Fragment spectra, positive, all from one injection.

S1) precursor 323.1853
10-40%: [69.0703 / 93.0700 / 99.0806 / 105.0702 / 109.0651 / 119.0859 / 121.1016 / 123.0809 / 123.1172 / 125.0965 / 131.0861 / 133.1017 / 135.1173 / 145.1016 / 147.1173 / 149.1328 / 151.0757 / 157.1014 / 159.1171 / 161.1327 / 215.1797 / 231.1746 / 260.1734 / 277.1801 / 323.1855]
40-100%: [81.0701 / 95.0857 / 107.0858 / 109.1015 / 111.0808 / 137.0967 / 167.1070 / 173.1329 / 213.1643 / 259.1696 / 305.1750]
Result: C18H27O5+; most likely C18H26O5 as [M+H]+. No structure assigned. (p = 0.82). It comes off at 3.6 min.
Peak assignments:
69.0703 C5H9+
81.0701 C6H9+
93.0700 C7H9+
95.0857 C7H11+
99.0806 C6H11O+
105.0702 C8H9+
107.0858 C8H11+
109.0651 C7H9O+
109.1015 C8H13+
111.0808 C7H11O+
119.0859 C9H11+
121.1016 C9H13+
123.0809 C8H11O+
123.1172 C9H15+
125.0965 C8H13O+ (loss of C10H14O4)
131.0861 C10H11+ (loss of C8H16O5)
133.1017 C10H13+ (loss of C8H14O5)
135.1173 C10H15+ (loss of C8H12O5)
137.0967 C9H13O+ (loss of C9H14O4)
145.1016 C11H13+ (loss of C7H14O5)
147.1173 C11H15+ (loss of C7H12O5)
149.1328 C11H17+ (loss of C7H10O5)
151.0757 C9H11O2+ (loss of C9H16O3)
157.1014 C12H13+ (loss of C6H14O5)
159.1171 C12H15+ (loss of C6H12O5)
161.1327 C12H17+ (loss of C6H10O5)
167.1070 C10H15O2+ (loss of C8H12O3)
173.1329 C13H17+ (loss of C5H10O5)
213.1643 C16H21+ (loss of C2H6O5)
215.1797 C16H23+ (loss of C2H4O5)
231.1746 C16H23O+ (loss of C2H4O4)
259.1696 C17H23O2+ (loss of CH2O2 + H2O)
277.1801 C17H25O3+ (loss of CH2O2)
305.1750 C18H25O4+ (loss of H2O)
323.1855 C18H27O5+ (precursor)

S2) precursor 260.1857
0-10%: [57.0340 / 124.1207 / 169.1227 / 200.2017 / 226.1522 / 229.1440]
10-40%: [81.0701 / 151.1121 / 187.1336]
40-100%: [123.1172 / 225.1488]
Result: C13H26NO4+; most likely C13H22O4 as [M+NH4]+. No structure assigned. (p = 0.97). It comes off at 3.6 min.
Peak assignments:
57.0340 C3H5O+
81.0701 C6H9+ (loss of C7H17NO4)
123.1172 C9H15+ (loss of C4H11NO4)
151.1121 C10H15O+ (loss of C3H11NO3)
169.1227 C10H17O2+ (loss of C3H9NO2)
187.1336 C10H19O3+ (loss of C3H7NO)
225.1488 C13H21O3+ (loss of H2O + NH3)
229.1440 C12H21O4+ (loss of CH5N)

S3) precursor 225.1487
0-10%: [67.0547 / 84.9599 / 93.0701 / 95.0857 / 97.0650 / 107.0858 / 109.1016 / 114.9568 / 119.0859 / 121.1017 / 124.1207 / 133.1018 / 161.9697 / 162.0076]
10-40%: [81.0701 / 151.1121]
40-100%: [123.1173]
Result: The ion is C13H21O3+. (p = 0.99). It comes off at 3.6 min.
Peak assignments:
67.0547 C5H7+ (loss of C8H14O3)
81.0701 C6H9+ (loss of C7H12O3)
93.0701 C7H9+ (loss of C6H12O3)
95.0857 C7H11+ (loss of C6H10O3)
97.0650 C6H9O+ (loss of C7H12O2)
107.0858 C8H11+ (loss of C5H10O3)
109.1016 C8H13+ (loss of C5H8O3)
119.0859 C9H11+ (loss of C4H10O3)
121.1017 C9H13+ (loss of C4H8O3)
123.1173 C9H15+ (loss of C4H6O3)
133.1018 C10H13+ (loss of C3H8O3)
151.1121 C10H15O+ (loss of C3H6O2)

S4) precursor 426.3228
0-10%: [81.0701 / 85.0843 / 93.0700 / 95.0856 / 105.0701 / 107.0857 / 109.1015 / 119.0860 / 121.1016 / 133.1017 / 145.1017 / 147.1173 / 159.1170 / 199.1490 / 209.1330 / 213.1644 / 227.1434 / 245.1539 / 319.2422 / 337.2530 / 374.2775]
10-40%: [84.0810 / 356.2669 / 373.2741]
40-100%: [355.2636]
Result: The ion is C24H44NO5+. (p = 1.00). It comes off at 3.7 min.
Peak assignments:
81.0701 C6H9+
93.0700 C7H9+
95.0856 C7H11+
105.0701 C8H9+
107.0857 C8H11+
109.1015 C8H13+
119.0860 C9H11+
121.1016 C9H13+
133.1017 C10H13+
145.1017 C11H13+
147.1173 C11H15+
159.1170 C12H15+
199.1490 C15H19+
209.1330 C16H17+
213.1644 C16H21+
227.1434 C16H19O+ (loss of C8H25NO4)
337.2530 C24H33O+ (loss of H11NO4)
355.2636 C24H35O2+ (loss of H9NO3)
373.2741 C24H37O3+ (loss of 2 H2O + NH3)

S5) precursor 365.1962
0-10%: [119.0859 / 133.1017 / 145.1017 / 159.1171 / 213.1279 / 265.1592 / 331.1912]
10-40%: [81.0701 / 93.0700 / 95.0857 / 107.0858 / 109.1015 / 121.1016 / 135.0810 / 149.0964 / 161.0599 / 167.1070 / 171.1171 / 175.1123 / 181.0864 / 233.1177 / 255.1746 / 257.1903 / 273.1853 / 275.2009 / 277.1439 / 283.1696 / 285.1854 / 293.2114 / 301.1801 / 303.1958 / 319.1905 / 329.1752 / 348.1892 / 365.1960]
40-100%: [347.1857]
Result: C20H29O6+; most likely C20H28O6 as [M+H]+. No structure assigned. (p = 0.92). It comes off at 3.7 min.
Peak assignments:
81.0701 C6H9+
93.0700 C7H9+
95.0857 C7H11+
107.0858 C8H11+
109.1015 C8H13+
119.0859 C9H11+
121.1016 C9H13+
133.1017 C10H13+
135.0810 C9H11O+
145.1017 C11H13+
149.0964 C10H13O+
159.1171 C12H15+
161.0599 C10H9O2+
167.1070 C10H15O2+ (loss of C10H14O4)
171.1171 C13H15+ (loss of C7H14O6)
175.1123 C12H15O+ (loss of C8H14O5)
181.0864 C10H13O3+ (loss of C10H16O3)
213.1279 C15H17O+ (loss of C5H12O5)
233.1177 C14H17O3+ (loss of C6H12O3)
255.1746 C18H23O+ (loss of C2H6O5)
257.1903 C18H25O+ (loss of C2H4O5)
265.1592 C19H21O+ (loss of CH8O5)
273.1853 C18H25O2+ (loss of C2H4O4)
275.2009 C18H27O2+ (loss of C2H2O4)
277.1439 C16H21O4+ (loss of C4H8O2)
283.1696 C19H23O2+ (loss of CH6O4)
285.1854 C19H25O2+ (loss of CH4O4)
293.2114 C18H29O3+ (loss of C2O3)
301.1801 C19H25O3+ (loss of CH2O2 + H2O)
303.1958 C19H27O3+ (loss of CH2O3)
319.1905 C19H27O4+ (loss of CH2O2)
329.1752 C20H25O4+ (loss of 2 H2O)
347.1857 C20H27O5+ (loss of H2O)
365.1960 C20H29O6+ (precursor)

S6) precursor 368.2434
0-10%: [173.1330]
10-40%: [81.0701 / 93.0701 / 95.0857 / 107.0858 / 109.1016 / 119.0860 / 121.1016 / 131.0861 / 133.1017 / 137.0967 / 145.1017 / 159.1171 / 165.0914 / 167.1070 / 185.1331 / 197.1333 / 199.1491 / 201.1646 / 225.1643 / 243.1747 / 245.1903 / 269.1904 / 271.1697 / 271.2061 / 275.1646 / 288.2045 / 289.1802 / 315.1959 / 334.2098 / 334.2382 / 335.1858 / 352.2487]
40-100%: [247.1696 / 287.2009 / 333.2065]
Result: C20H34NO5+; most likely C20H30O5 as [M+NH4]+. No structure assigned. (p = 0.96). It comes off at 3.7 min.
Chance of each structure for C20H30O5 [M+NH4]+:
CC1C(=O)C23CC(O)C4C(C)(C(=O)O)CCCC4(C)C2(O)CCC1C3 0.10
Oryzalic acid A, CC(C)(C(=O)O)C1CCC23CC(CCC2C1(C)CC(=O)O)C1(C)OC31 0.05
CC1C(=O)C23CCC4C(C)(C(=O)O)CCCC4(C)C2(O)CC(O)C1C3 0.04
CC1(C(=O)O)CCCC2(C)C1CCC13OC1C1(C(C)(C)O)OC1CC23 0.04
something else 0.77
Peak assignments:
81.0701 C6H9+
93.0701 C7H9+
95.0857 C7H11+
107.0858 C8H11+
109.1016 C8H13+
119.0860 C9H11+
121.1016 C9H13+
131.0861 C10H11+
133.1017 C10H13+
137.0967 C9H13O+
145.1017 C11H13+
159.1171 C12H15+
165.0914 C10H13O2+
167.1070 C10H15O2+
173.1330 C13H17+ (loss of C7H17NO5)
185.1331 C14H17+ (loss of C6H17NO5)
197.1333 C15H17+ (loss of C5H17NO5)
199.1491 C15H19+ (loss of C5H15NO5)
201.1646 C15H21+ (loss of C5H13NO5)
225.1643 C17H21+ (loss of C3H13NO5)
243.1747 C17H23O+ (loss of C3H11NO4)
245.1903 C17H25O+ (loss of C3H9NO4)
247.1696 C16H23O2+ (loss of C4H11NO3)
269.1904 C19H25O+ (loss of CH9NO4)
271.1697 C18H23O2+ (loss of C2H11NO3)
271.2061 C19H27O+ (loss of CH7NO4)
275.1646 C17H23O3+ (loss of C3H11NO2)
287.2009 C19H27O2+ (loss of CH7NO3)
289.1802 C18H25O3+ (loss of C2H9NO2)
315.1959 C20H27O3+ (loss of 2 H2O + NH3)
333.2065 C20H29O4+ (loss of H2O + NH3)

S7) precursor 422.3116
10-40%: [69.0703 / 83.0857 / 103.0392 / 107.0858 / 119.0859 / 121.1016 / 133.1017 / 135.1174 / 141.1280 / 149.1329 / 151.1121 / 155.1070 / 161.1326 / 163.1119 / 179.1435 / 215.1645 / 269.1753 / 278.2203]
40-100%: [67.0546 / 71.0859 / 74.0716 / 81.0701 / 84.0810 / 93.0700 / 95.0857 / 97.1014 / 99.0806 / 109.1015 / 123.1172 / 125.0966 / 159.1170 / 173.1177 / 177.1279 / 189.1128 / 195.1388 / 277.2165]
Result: The ion is C21H44NO7+. (p = 0.97). It comes off at 3.7 min.
Peak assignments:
67.0546 C5H7+
69.0703 C5H9+
71.0859 C5H11+
81.0701 C6H9+
83.0857 C6H11+
93.0700 C7H9+
95.0857 C7H11+
97.1014 C7H13+
99.0806 C6H11O+
103.0392 C4H7O3+
107.0858 C8H11+
109.1015 C8H13+
119.0859 C9H11+
121.1016 C9H13+
123.1172 C9H15+
125.0966 C8H13O+
133.1017 C10H13+
135.1174 C10H15+
141.1280 C9H17O+
149.1329 C11H17+
151.1121 C10H15O+
155.1070 C9H15O2+
159.1170 C12H15+
161.1326 C12H17+
163.1119 C11H15O+
173.1177 C9H17O3+
177.1279 C12H17O+
179.1435 C12H19O+
189.1128 C9H17O4+
195.1388 C12H19O2+
215.1645 C12H23O3+
277.2165 C18H29O2+ (loss of C3H15NO5)

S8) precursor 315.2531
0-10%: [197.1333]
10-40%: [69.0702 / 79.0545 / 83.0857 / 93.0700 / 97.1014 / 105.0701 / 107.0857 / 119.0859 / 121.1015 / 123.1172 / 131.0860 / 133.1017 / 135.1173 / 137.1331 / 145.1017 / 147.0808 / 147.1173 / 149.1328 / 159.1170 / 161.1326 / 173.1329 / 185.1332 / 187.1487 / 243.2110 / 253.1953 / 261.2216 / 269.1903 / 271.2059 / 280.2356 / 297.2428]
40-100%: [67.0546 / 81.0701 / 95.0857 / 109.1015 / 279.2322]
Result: C18H35O4+; most likely C18H34O4 as [M+H]+. No structure assigned. (p = 0.79). It comes off at 3.7 min.
Chance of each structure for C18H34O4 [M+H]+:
18-hydroxy-(9,10)-epoxy-octadecanoate, O=C(O)CCCCCCCC1OC1CCCCCCCCO 0.10
something else 0.90
Peak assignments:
67.0546 C5H7+
69.0702 C5H9+
79.0545 C6H7+
81.0701 C6H9+
83.0857 C6H11+
93.0700 C7H9+
95.0857 C7H11+
97.1014 C7H13+
105.0701 C8H9+
107.0857 C8H11+
109.1015 C8H13+
119.0859 C9H11+ (loss of C9H24O4)
121.1015 C9H13+ (loss of C9H22O4)
123.1172 C9H15+ (loss of C9H20O4)
131.0860 C10H11+ (loss of C8H24O4)
133.1017 C10H13+ (loss of C8H22O4)
135.1173 C10H15+ (loss of C8H20O4)
137.1331 C10H17+ (loss of C8H18O4)
145.1017 C11H13+ (loss of C7H22O4)
147.0808 C10H11O+ (loss of C8H24O3)
147.1173 C11H15+ (loss of C7H20O4)
149.1328 C11H17+ (loss of C7H18O4)
159.1170 C12H15+ (loss of C6H20O4)
161.1326 C12H17+ (loss of C6H18O4)
173.1329 C13H17+ (loss of C5H18O4)
243.2110 C18H27+ (loss of H8O4)
261.2216 C18H29O+ (loss of 3 H2O)
279.2322 C18H31O2+ (loss of 2 H2O)
297.2428 C18H33O3+ (loss of H2O)

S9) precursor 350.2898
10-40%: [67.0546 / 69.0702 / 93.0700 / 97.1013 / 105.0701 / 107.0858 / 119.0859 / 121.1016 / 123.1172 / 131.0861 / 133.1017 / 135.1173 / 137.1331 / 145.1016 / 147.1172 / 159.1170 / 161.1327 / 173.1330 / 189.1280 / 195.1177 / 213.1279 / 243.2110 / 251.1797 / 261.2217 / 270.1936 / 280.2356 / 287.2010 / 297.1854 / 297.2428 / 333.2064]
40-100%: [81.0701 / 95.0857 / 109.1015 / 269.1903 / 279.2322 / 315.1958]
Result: C18H40NO5+; most likely C18H36O5 as [M+NH4]+. No structure assigned. (p = 0.90). It comes off at 3.7 min.
Chance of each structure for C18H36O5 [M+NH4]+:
Isophloionolic acid, O=C(O)CCCCCCCC(O)C(O)CCCCCCCCO 0.19
something else 0.81
Peak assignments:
67.0546 C5H7+
69.0702 C5H9+
81.0701 C6H9+
93.0700 C7H9+
95.0857 C7H11+
97.1013 C7H13+
105.0701 C8H9+
107.0858 C8H11+
109.1015 C8H13+
119.0859 C9H11+
121.1016 C9H13+
123.1172 C9H15+
131.0861 C10H11+
133.1017 C10H13+
135.1173 C10H15+
137.1331 C10H17+
145.1016 C11H13+
147.1172 C11H15+
159.1170 C12H15+ (loss of C6H25NO5)
161.1327 C12H17+ (loss of C6H23NO5)
173.1330 C13H17+ (loss of C5H23NO5)
189.1280 C13H17O+ (loss of C5H23NO4)
261.2217 C18H29O+ (loss of H11NO4)
279.2322 C18H31O2+ (loss of H9NO3)
297.2428 C18H33O3+ (loss of 2 H2O + NH3)

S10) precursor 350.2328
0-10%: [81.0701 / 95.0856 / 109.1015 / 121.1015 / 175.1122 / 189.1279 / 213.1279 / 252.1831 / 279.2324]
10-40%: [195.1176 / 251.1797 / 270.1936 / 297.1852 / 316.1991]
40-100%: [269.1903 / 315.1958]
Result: C20H32NO4+; most likely C20H28O4 as [M+NH4]+. No structure assigned. (p = 0.98). It comes off at 3.7 min.
Peak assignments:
81.0701 C6H9+
95.0856 C7H11+
109.1015 C8H13+
121.1015 C9H13+
175.1122 C12H15O+ (loss of C8H17NO3)
189.1279 C13H17O+ (loss of C7H15NO3)
251.1797 C19H23+ (loss of CH9NO4)
269.1903 C19H25O+ (loss of CH7NO3)
279.2324 C18H31O2+ (loss of C2HNO2)
297.1852 C20H25O2+ (loss of 2 H2O + NH3)
315.1958 C20H27O3+ (loss of H2O + NH3)

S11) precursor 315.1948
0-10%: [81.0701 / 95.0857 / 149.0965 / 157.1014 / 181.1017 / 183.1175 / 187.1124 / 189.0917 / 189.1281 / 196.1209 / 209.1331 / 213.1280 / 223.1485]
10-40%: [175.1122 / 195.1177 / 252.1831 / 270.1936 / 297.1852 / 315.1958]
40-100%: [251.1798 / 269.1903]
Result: The ion is C20H27O3+. (p = 1.00) Co-elutes with S6, which gives this ion as a fragment: possibly formed in the source. It comes off at 3.7 min.
Peak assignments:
81.0701 C6H9+
95.0857 C7H11+
149.0965 C10H13O+ (loss of C10H14O2)
157.1014 C12H13+ (loss of C8H14O3)
175.1122 C12H15O+ (loss of C8H12O2)
181.1017 C14H13+ (loss of C6H14O3)
183.1175 C14H15+ (loss of C6H12O3)
187.1124 C13H15O+ (loss of C7H12O2)
189.0917 C12H13O2+ (loss of C8H14O)
189.1281 C13H17O+ (loss of C7H10O2)
195.1177 C15H15+ (loss of C5H12O3)
209.1331 C16H17+ (loss of C4H10O3)
213.1280 C15H17O+ (loss of C5H10O2)
223.1485 C17H19+ (loss of C3H8O3)
251.1798 C19H23+ (loss of CH2O2 + H2O)
269.1903 C19H25O+ (loss of CH2O2)
297.1852 C20H25O2+ (loss of H2O)
315.1958 C20H27O3+ (precursor)

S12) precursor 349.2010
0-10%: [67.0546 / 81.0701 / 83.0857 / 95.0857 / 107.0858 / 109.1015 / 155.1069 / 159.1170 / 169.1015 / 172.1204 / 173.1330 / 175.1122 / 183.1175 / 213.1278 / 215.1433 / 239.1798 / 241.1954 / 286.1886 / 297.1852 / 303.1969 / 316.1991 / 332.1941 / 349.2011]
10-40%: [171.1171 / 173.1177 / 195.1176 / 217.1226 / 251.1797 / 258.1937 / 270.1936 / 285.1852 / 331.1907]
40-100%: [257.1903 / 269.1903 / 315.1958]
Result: The ion is C20H29O5+. (p = 1.00). It comes off at 3.8 min.
Peak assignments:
67.0546 C5H7+
81.0701 C6H9+
83.0857 C6H11+
95.0857 C7H11+
107.0858 C8H11+
109.1015 C8H13+
155.1069 C9H15O2+ (loss of C11H14O3)
159.1170 C12H15+ (loss of C8H14O5)
169.1015 C13H13+ (loss of C7H16O5)
171.1171 C13H15+ (loss of C7H14O5)
173.1177 C9H17O3+ (loss of C11H12O2)
173.1330 C13H17+ (loss of C7H12O5)
175.1122 C12H15O+ (loss of C8H14O4)
183.1175 C14H15+ (loss of C6H14O5)
213.1278 C15H17O+ (loss of C5H12O4)
215.1433 C15H19O+ (loss of C5H10O4)
217.1226 C14H17O2+ (loss of C6H12O3)
239.1798 C18H23+ (loss of C2H6O5)
241.1954 C18H25+ (loss of C2H4O5)
251.1797 C19H23+ (loss of CH6O5)
257.1903 C18H25O+ (loss of C2H4O4)
269.1903 C19H25O+ (loss of CH4O4)
285.1852 C19H25O2+ (loss of CH2O2 + H2O)
303.1969 C19H27O3+ (loss of CH2O2)
331.1907 C20H27O4+ (loss of H2O)
349.2011 C20H29O5+ (precursor)

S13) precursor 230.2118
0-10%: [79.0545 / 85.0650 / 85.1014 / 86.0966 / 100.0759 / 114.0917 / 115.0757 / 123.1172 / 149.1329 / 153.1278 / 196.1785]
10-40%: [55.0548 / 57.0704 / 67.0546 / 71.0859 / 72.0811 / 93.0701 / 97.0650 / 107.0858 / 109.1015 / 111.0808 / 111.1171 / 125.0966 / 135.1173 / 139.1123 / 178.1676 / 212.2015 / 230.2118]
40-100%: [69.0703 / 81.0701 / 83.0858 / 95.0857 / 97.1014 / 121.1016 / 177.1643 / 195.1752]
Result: The ion is C13H28NO2+. Class: Fatty Acyls. (p = 0.99). It comes off at 3.8 min.
Peak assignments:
55.0548 C4H7+ (loss of C9H21NO2)
57.0704 C4H9+ (loss of C9H19NO2)
67.0546 C5H7+ (loss of C8H21NO2)
69.0703 C5H9+ (loss of C8H19NO2)
71.0859 C5H11+ (loss of C8H17NO2)
72.0811 C4H10N+ (loss of C9H18O2)
79.0545 C6H7+ (loss of C7H21NO2)
81.0701 C6H9+ (loss of C7H19NO2)
83.0858 C6H11+ (loss of C7H17NO2)
85.0650 C5H9O+ (loss of C8H19NO)
85.1014 C6H13+ (loss of C7H15NO2)
86.0966 C5H12N+ (loss of C8H16O2)
93.0701 C7H9+ (loss of C6H19NO2)
95.0857 C7H11+ (loss of C6H17NO2)
97.0650 C6H9O+ (loss of C7H19NO)
97.1014 C7H13+ (loss of C6H15NO2)
100.0759 C5H10NO+ (loss of C8H18O)
107.0858 C8H11+ (loss of C5H17NO2)
109.1015 C8H13+ (loss of C5H15NO2)
111.0808 C7H11O+ (loss of C6H17NO)
111.1171 C8H15+ (loss of C5H13NO2)
114.0917 C6H12NO+ (loss of C7H16O)
115.0757 C6H11O2+ (loss of C7H17N)
121.1016 C9H13+ (loss of C4H15NO2)
123.1172 C9H15+ (loss of C4H13NO2)
125.0966 C8H13O+ (loss of C5H15NO)
135.1173 C10H15+ (loss of C3H13NO2)
149.1329 C11H17+ (loss of C2H11NO2)
153.1278 C10H17O+ (loss of C3H11NO)
177.1643 C13H21+ (loss of 2 H2O + NH3)
195.1752 C13H23O+ (loss of H2O + NH3)
212.2015 C13H26NO+ (loss of H2O)
230.2118 C13H28NO2+ (precursor)

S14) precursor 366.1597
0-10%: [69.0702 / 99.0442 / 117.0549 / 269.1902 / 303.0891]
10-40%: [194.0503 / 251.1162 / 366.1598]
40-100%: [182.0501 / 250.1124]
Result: C16H24N5O3S+; most likely C16H23N5O3S as [M+H]+. No structure assigned. (p = 0.91). It comes off at 3.8 min.
Chance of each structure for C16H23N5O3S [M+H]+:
CSc1nc(NCC=C(C)C)c2ncn(C3CC(O)C(CO)O3)c2n1 (in silico) 0.19
something else 0.81
Peak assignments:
69.0702 C5H9+
99.0442 C5H7O2+
117.0549 C5H9O3+
182.0501 C6H8N5S+ (loss of C10H16O3)
194.0503 C7H8N5S+ (loss of C9H16O3)
250.1124 C11H16N5S+ (loss of C5H8O3)
366.1598 C16H24N5O3S+ (precursor)

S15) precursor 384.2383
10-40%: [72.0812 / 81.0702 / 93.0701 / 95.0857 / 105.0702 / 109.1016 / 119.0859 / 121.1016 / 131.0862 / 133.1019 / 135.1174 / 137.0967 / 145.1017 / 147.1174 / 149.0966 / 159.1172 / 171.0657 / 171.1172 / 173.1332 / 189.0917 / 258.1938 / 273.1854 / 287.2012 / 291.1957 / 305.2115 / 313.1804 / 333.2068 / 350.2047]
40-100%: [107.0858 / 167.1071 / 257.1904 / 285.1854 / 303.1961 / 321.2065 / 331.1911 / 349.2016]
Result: The ion is C20H34NO6+. (p = 0.94). It comes off at 3.8 min.
Peak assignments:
81.0702 C6H9+
93.0701 C7H9+
95.0857 C7H11+
105.0702 C8H9+
107.0858 C8H11+
109.1016 C8H13+
119.0859 C9H11+
121.1016 C9H13+
131.0862 C10H11+
133.1019 C10H13+
135.1174 C10H15+
137.0967 C9H13O+
145.1017 C11H13+
147.1174 C11H15+
149.0966 C10H13O+
159.1172 C12H15+
167.1071 C10H15O2+
171.0657 C8H11O4+
171.1172 C13H15+
173.1332 C13H17+
189.0917 C12H13O2+ (loss of C8H21NO4)
257.1904 C18H25O+ (loss of C2H9NO5)
273.1854 C18H25O2+ (loss of C2H9NO4)
285.1854 C19H25O2+ (loss of CH9NO4)
287.2012 C19H27O2+ (loss of CH7NO4)
291.1957 C18H27O3+ (loss of C2H7NO3)
303.1961 C19H27O3+ (loss of CH7NO3)
305.2115 C19H29O3+ (loss of CH5NO3)
313.1804 C20H25O3+ (loss of H9NO3)
321.2065 C19H29O4+ (loss of CH5NO2)
331.1911 C20H27O4+ (loss of 2 H2O + NH3)
349.2016 C20H29O5+ (loss of H2O + NH3)

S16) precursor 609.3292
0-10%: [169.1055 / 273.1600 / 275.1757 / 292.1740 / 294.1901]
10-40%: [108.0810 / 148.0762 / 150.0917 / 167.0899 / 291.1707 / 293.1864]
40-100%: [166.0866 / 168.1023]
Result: The ion is C33H45N4O7+. (p = 0.96). It comes off at 3.8 min.
Peak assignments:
108.0810 C7H10N+
148.0762 C9H10NO+
150.0917 C9H12NO+
166.0866 C9H12NO2+
168.1023 C9H14NO2+
273.1600 C16H21N2O2+
275.1757 C16H23N2O2+
291.1707 C16H23N2O3+
293.1864 C16H25N2O3+

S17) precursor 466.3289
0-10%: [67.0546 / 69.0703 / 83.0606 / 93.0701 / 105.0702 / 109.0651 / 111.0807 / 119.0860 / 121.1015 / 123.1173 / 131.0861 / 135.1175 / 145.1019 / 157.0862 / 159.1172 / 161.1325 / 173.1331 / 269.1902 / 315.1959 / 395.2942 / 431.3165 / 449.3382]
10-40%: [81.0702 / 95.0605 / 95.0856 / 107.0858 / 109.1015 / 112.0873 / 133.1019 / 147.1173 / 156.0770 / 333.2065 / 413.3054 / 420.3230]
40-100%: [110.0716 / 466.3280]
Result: Tentative composition C25H44N3O5+. (p = 0.53). It comes off at 3.8 min.
Chance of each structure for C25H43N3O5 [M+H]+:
O=C(O)CCCCCCCCCCCCCCCCCC(=O)NC(Cc1cnc[nH]1)C(=O)O (in silico) 0.10
something else 0.90
Peak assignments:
67.0546 C5H7+
69.0703 C5H9+
81.0702 C6H9+
83.0606 C4H7N2+
93.0701 C7H9+
95.0605 C5H7N2+
95.0856 C7H11+
105.0702 C8H9+
107.0858 C8H11+
109.0651 C7H9O+
109.1015 C8H13+
110.0716 C5H8N3+
111.0807 C7H11O+
112.0873 C5H10N3+
119.0860 C9H11+
121.1015 C9H13+
123.1173 C9H15+
131.0861 C10H11+
133.1019 C10H13+
135.1175 C10H15+
145.1019 C11H13+
147.1173 C11H15+
156.0770 C6H10N3O2+
157.0862 C8H13O3+
159.1172 C12H15+
161.1325 C12H17+
173.1331 C13H17+
333.2065 C20H29O4+ (loss of C5H15N3O)
413.3054 C25H39N3O2+•
420.3230 C24H42N3O3+ (loss of CH2O2)
466.3280 C25H44N3O5+ (precursor)

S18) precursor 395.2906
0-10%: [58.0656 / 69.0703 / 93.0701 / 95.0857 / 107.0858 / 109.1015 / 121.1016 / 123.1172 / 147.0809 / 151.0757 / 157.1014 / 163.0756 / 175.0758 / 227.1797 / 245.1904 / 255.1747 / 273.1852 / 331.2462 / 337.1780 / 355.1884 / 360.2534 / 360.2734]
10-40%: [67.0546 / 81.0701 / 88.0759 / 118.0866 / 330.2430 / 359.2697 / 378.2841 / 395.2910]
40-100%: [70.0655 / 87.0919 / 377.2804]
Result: C22H39N2O4+; most likely C22H38N2O4 as [M+H]+. No structure assigned. (p = 0.83). It comes off at 3.9 min.
Peak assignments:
58.0656 C3H8N+
67.0546 C5H7+
69.0703 C5H9+
70.0655 C4H8N+
81.0701 C6H9+
87.0919 C4H11N2+
88.0759 C4H10NO+
93.0701 C7H9+
95.0857 C7H11+
107.0858 C8H11+
109.1015 C8H13+
118.0866 C5H12NO2+
121.1016 C9H13+
123.1172 C9H15+
147.0809 C10H11O+
151.0757 C9H11O2+
157.1014 C12H13+
163.0756 C10H11O2+
175.0758 C11H11O2+
245.1904 C17H25O+ (loss of C5H14N2O3)
330.2430 C21H32NO2+ (loss of CH7NO2)
359.2697 C22H35N2O2+ (loss of 2 H2O)
360.2534 C22H34NO3+ (loss of H2O + NH3)
377.2804 C22H37N2O3+ (loss of H2O)
395.2910 C22H39N2O4+ (precursor)

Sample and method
Source: Mus musculus
Instrument: Q-Exactive
Sample: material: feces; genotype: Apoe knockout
Study: ApoEKO IHC mousegut
